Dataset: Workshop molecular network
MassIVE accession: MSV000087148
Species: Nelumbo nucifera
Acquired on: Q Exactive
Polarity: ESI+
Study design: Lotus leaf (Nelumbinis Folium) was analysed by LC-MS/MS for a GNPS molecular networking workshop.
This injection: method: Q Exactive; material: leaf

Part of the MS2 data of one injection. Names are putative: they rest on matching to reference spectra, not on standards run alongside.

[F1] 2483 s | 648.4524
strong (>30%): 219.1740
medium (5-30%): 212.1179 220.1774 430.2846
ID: Unassigned.

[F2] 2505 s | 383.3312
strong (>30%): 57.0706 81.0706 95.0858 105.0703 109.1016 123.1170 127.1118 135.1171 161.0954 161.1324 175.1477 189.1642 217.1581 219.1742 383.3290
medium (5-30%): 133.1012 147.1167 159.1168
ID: The ion is C27H43O+. Estimated probability 0.99.
Fragment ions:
57.0706 = C4H9+
81.0706 = C6H9+
95.0858 = C7H11+
105.0703 = C8H9+
109.1016 = C8H13+
123.1170 = C9H15+
127.1118 = C8H15O+
133.1012 = C10H13+
135.1171 = C10H15+
147.1167 = C11H15+
159.1168 = C12H15+
161.0954 = C11H13O+
161.1324 = C12H17+
175.1477 = C13H19+
189.1642 = C14H21+
217.1581 = C15H21O+
219.1742 = C15H23O+
383.3290 = precursor

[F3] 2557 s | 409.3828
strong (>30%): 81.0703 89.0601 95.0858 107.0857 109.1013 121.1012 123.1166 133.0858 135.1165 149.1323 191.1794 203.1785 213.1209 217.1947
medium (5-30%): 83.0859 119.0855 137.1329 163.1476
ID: The ion is C30H49+. Estimated probability 1.00.
Fragment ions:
81.0703 = C6H9+
83.0859 = C6H11+
95.0858 = C7H11+
107.0857 = C8H11+
109.1013 = C8H13+
119.0855 = C9H11+
121.1012 = C9H13+
123.1166 = C9H15+
135.1165 = C10H15+
137.1329 = C10H17+
149.1323 = C11H17+
163.1476 = C12H19+
191.1794 = C14H23+
217.1947 = C16H25+

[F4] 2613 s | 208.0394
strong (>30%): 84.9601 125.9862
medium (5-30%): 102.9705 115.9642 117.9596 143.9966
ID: Unknown.

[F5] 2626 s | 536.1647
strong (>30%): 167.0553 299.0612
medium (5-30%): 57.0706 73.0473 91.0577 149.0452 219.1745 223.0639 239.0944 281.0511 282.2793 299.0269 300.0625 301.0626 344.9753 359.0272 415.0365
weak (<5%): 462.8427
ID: No confident match or formula.

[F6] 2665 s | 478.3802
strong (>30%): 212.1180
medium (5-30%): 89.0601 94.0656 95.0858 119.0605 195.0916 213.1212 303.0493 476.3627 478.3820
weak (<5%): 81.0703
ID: Likely formula C31H47N3O ([M+H]+, ion C31H48N3O+). Likely class: Benzene and substituted derivatives. Estimated probability 0.90.
Fragment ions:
81.0703 = C6H9+
94.0656 = C6H8N+
95.0858 = C7H11+
119.0605 = C7H7N2+
195.0916 = C13H11N2+
212.1180 = C13H14N3+
478.3820 = precursor
Chance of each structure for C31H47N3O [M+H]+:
CCCCCCCCCCCCCCCCCC(=O)NC(=Nc1ccccc1)Nc1ccccc1 (in silico), p=20%
none of these, p=80%

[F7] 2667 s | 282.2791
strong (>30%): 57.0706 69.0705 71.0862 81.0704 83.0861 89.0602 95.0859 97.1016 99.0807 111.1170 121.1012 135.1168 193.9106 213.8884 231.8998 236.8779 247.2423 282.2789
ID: The ion is C18H36NO+. Likely class: Fatty Acyls. Estimated probability 1.00.
Fragment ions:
57.0706 = C4H9+
69.0705 = C5H9+
71.0862 = C5H11+
81.0704 = C6H9+
83.0861 = C6H11+
95.0859 = C7H11+
97.1016 = C7H13+
99.0807 = C6H11O+
111.1170 = C8H15+
121.1012 = C9H13+
135.1168 = C10H15+
247.2423 = C18H31+ (H2O + NH3 lost)
282.2789 = precursor

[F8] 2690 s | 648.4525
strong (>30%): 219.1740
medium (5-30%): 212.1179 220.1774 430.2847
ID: Unknown.

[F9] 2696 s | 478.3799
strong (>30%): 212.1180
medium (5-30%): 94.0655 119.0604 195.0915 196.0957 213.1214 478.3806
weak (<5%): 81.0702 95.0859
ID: Likely formula C31H47N3O ([M+H]+, ion C31H48N3O+). Likely class: Benzene and substituted derivatives. Estimated probability 0.91.
Fragment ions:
81.0702 = C6H9+
94.0655 = C6H8N+
95.0859 = C7H11+
119.0604 = C7H7N2+
195.0915 = C13H11N2+
212.1180 = C13H14N3+
478.3806 = precursor
Chance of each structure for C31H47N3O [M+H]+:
CCCCCCCCCCCCCCCCCC(=O)NC(=Nc1ccccc1)Nc1ccccc1 (in silico), p=20%
none of these, p=80%

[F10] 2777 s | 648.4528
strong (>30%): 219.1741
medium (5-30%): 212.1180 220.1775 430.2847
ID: No confident match or formula.

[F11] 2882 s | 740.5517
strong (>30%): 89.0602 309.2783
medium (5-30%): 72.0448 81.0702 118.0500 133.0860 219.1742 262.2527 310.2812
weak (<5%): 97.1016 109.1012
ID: Likely formula C38H74O12 ([M+NH4]+, ion C38H78NO12+). Likely class: Fatty Acyls. Estimated probability 0.96.
Fragment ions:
81.0702 = C6H9+
89.0602 = C4H9O2+
97.1016 = C7H13+
109.1012 = C8H13+
133.0860 = C6H13O3+
219.1742 = C15H23O+
262.2527 = C18H32N+
309.2783 = C20H37O2+
Chance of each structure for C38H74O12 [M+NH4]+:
CCCCCCCCC=CCCCCCCCC(=O)OCCOCCOCCOCCOCCOCCOCCOCCOCCOCCO (in silico), p=22%
none of these, p=78%

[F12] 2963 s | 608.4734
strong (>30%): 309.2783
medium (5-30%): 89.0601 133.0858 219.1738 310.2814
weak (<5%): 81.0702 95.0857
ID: Likely formula C32H62O9 ([M+NH4]+, ion C32H66NO9+). Likely class: Fatty Acyls. Estimated probability 0.96.
Fragment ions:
81.0702 = C6H9+
95.0857 = C7H11+
219.1738 = C15H23O+
309.2783 = C20H37O2+
Chance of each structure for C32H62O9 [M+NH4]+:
CCCCCCCCC=CCCCCCCCC(=O)OCCOCCOCCOCCOCCOCCOCCO (in silico), p=17%
none of these, p=83%

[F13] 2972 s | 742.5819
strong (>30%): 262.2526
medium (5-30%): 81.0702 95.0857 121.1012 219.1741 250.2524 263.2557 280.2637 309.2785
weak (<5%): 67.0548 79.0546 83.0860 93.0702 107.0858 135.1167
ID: [M+H]+ of HexCer 36:2;O3, C42H79NO9. Estimated probability 0.91.
Fragment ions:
67.0548 = C5H7+
79.0546 = C6H7+
81.0702 = C6H9+
83.0860 = C6H11+
93.0702 = C7H9+
95.0857 = C7H11+
107.0858 = C8H11+
121.1012 = C9H13+
135.1167 = C10H15+
219.1741 = C15H23O+
250.2524 = C17H32N+
262.2526 = C18H32N+
280.2637 = C18H34NO+
309.2785 = C20H37O2+

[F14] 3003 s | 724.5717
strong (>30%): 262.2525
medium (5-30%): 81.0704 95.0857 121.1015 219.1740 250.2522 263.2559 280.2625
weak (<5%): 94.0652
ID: [M+H]+ of HexCer 36:3;O2, C42H77NO8. Estimated probability 0.91.
Fragment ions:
81.0704 = C6H9+
94.0652 = C6H8N+
95.0857 = C7H11+
121.1015 = C9H13+
219.1740 = C15H23O+
262.2525 = C18H32N+

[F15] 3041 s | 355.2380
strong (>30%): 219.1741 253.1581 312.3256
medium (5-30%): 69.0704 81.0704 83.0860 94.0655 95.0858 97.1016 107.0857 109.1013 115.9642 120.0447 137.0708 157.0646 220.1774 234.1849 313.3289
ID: Likely formula C22H30N2O2 ([M+H]+, ion C22H31N2O2+). Likely class: Benzene and substituted derivatives. Estimated probability 0.91.
Fragment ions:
69.0704 = C5H9+
81.0704 = C6H9+
83.0860 = C6H11+
94.0655 = C6H8N+
95.0858 = C7H11+
97.1016 = C7H13+
107.0857 = C8H11+
109.1013 = C8H13+
120.0447 = C7H6NO+
137.0708 = C7H9N2O+
157.0646 = C11H9O+
219.1741 = C15H23O+
234.1849 = C15H24NO+
253.1581 = C18H21O+
Chance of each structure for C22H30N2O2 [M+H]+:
1-[(3,5-ditert-butyl-4-hydroxyphenyl)methyl]-3-phenylurea, CC(C)(C)c1cc(CNC(=O)Nc2ccccc2)cc(C(C)(C)C)c1O, p=16%
none of these, p=84%

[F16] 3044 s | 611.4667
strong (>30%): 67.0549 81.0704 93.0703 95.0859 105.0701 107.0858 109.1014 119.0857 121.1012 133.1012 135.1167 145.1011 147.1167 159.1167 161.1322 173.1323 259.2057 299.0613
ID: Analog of DG 36:6; mass difference -2.0157, -H2. So [M+H]+ of C39H62O5. Suggests two fewer hydrogens (one more ring or double bond).
Fragment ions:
67.0549 = C5H7+
81.0704 = C6H9+
93.0703 = C7H9+
95.0859 = C7H11+
105.0701 = C8H9+
107.0858 = C8H11+
109.1014 = C8H13+
119.0857 = C9H11+
121.1012 = C9H13+
133.1012 = C10H13+
135.1167 = C10H15+
145.1011 = C11H13+
147.1167 = C11H15+
159.1167 = C12H15+
161.1322 = C12H17+
173.1323 = C13H17+
259.2057 = C18H27O+

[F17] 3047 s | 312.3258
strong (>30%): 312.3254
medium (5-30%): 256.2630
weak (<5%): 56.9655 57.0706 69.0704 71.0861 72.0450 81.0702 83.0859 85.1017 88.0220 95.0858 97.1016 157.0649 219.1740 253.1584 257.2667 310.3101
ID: Likely formula C20H41NO ([M+H]+, ion C20H42NO+). Likely class: Fatty Acyls. Estimated probability 0.91.
Fragment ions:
57.0706 = C4H9+
69.0704 = C5H9+
71.0861 = C5H11+
72.0450 = C3H6NO+
81.0702 = C6H9+
83.0859 = C6H11+
85.1017 = C6H13+
95.0858 = C7H11+
97.1016 = C7H13+
256.2630 = C16H34NO+ (C4H8 lost)
312.3254 = precursor

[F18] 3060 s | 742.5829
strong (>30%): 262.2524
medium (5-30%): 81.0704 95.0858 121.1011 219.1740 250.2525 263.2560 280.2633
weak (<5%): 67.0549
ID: [M+H]+ of HexCer 36:2;O3, C42H79NO9. Estimated probability 0.92.
Fragment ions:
67.0549 = C5H7+
81.0704 = C6H9+
95.0858 = C7H11+
121.1011 = C9H13+
219.1740 = C15H23O+
250.2525 = C17H32N+
262.2524 = C18H32N+
280.2633 = C18H34NO+

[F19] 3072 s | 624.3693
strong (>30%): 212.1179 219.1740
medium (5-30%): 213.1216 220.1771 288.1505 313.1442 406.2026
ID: Unknown.

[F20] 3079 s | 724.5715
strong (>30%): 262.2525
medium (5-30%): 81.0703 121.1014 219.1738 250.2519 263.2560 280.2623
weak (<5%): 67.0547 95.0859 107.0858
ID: [M+H]+ of HexCer 36:3;O2, C42H77NO8. Estimated probability 0.91.
Fragment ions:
67.0547 = C5H7+
81.0703 = C6H9+
95.0859 = C7H11+
107.0858 = C8H11+
121.1014 = C9H13+
219.1738 = C15H23O+
262.2525 = C18H32N+

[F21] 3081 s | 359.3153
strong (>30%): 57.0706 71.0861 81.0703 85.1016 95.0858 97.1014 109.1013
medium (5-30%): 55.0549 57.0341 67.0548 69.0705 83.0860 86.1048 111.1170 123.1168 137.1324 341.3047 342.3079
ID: Lipid MG 18:0 (C21H42O4, [M+H]+), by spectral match. Class: monoacylglycerol.
Fragment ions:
55.0549 = C4H7+
57.0341 = C3H5O+
57.0706 = C4H9+
67.0548 = C5H7+
69.0705 = C5H9+
71.0861 = C5H11+
81.0703 = C6H9+
83.0860 = C6H11+
85.1016 = C6H13+
95.0858 = C7H11+
97.1014 = C7H13+
109.1013 = C8H13+
111.1170 = C8H15+
123.1168 = C9H15+
137.1324 = C10H17+
341.3047 = C21H41O3+ (H2O lost)

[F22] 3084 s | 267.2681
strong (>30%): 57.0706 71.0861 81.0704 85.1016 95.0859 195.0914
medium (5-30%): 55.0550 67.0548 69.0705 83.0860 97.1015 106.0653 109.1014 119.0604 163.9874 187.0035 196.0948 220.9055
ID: The ion is C18H35O+. Estimated probability 1.00.
Fragment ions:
55.0550 = C4H7+
57.0706 = C4H9+
67.0548 = C5H7+
69.0705 = C5H9+
71.0861 = C5H11+
81.0704 = C6H9+
83.0860 = C6H11+
85.1016 = C6H13+
95.0859 = C7H11+
97.1015 = C7H13+
109.1014 = C8H13+

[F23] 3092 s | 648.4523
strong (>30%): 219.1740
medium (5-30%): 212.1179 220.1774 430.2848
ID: No annotation.

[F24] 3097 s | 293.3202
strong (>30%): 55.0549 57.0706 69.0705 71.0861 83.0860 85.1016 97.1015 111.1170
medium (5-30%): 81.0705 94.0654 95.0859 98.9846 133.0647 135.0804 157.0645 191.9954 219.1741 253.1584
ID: The ion is C21H41+. Estimated probability 0.93.
Fragment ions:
55.0549 = C4H7+
57.0706 = C4H9+
69.0705 = C5H9+
71.0861 = C5H11+
81.0705 = C6H9+
83.0860 = C6H11+
85.1016 = C6H13+
95.0859 = C7H11+
97.1015 = C7H13+
111.1170 = C8H15+

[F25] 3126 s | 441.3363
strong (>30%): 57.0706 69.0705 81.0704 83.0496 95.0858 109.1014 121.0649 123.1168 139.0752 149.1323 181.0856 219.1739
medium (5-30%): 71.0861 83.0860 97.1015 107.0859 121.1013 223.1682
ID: The ion is C29H45O3+. Estimated probability 0.99.
Fragment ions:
57.0706 = C4H9+
69.0705 = C5H9+
71.0861 = C5H11+
81.0704 = C6H9+
83.0496 = C5H7O+
83.0860 = C6H11+
95.0858 = C7H11+
97.1015 = C7H13+
107.0859 = C8H11+
109.1014 = C8H13+
121.0649 = C8H9O+
121.1013 = C9H13+
123.1168 = C9H15+
139.0752 = C8H11O2+
149.1323 = C11H17+
181.0856 = C10H13O3+
219.1739 = C15H23O+

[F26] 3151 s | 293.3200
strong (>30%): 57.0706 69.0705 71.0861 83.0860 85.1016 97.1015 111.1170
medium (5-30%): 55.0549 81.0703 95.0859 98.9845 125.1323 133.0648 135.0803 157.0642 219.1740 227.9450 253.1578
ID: The ion is C21H41+. Estimated probability 0.93.
Fragment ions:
55.0549 = C4H7+
57.0706 = C4H9+
69.0705 = C5H9+
71.0861 = C5H11+
81.0703 = C6H9+
83.0860 = C6H11+
85.1016 = C6H13+
95.0859 = C7H11+
97.1015 = C7H13+
111.1170 = C8H15+
125.1323 = C9H17+

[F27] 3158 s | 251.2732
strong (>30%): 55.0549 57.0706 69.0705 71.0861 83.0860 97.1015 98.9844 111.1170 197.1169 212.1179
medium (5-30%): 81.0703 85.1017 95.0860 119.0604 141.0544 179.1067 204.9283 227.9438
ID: The ion is C18H35+. Estimated probability 0.98.
Fragment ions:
55.0549 = C4H7+
57.0706 = C4H9+
69.0705 = C5H9+
71.0861 = C5H11+
81.0703 = C6H9+
83.0860 = C6H11+
85.1017 = C6H13+
95.0860 = C7H11+
97.1015 = C7H13+
111.1170 = C8H15+

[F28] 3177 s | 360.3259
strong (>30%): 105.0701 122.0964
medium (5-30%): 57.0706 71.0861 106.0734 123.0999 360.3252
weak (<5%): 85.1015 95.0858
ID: Likely formula C24H41NO ([M+H]+, ion C24H42NO+). Likely class: Fatty Acyls. Estimated probability 0.98.
Fragment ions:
57.0706 = C4H9+
71.0861 = C5H11+
85.1015 = C6H13+
95.0858 = C7H11+
105.0701 = C8H9+
122.0964 = C8H12N+
360.3252 = precursor
Chance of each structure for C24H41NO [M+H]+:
C16 0 N-Acyl 2-phenylethylamine, CCCCCCCCCCCCCCCC(=O)NCCc1ccccc1, p=30%
none of these, p=70%

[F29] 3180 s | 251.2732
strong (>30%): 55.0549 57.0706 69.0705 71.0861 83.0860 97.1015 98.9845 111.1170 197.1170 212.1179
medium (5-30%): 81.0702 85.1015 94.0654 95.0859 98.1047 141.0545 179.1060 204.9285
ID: The ion is C18H35+. Estimated probability 0.98.
Fragment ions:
55.0549 = C4H7+
57.0706 = C4H9+
69.0705 = C5H9+
71.0861 = C5H11+
81.0702 = C6H9+
83.0860 = C6H11+
85.1015 = C6H13+
95.0859 = C7H11+
97.1015 = C7H13+
111.1170 = C8H15+
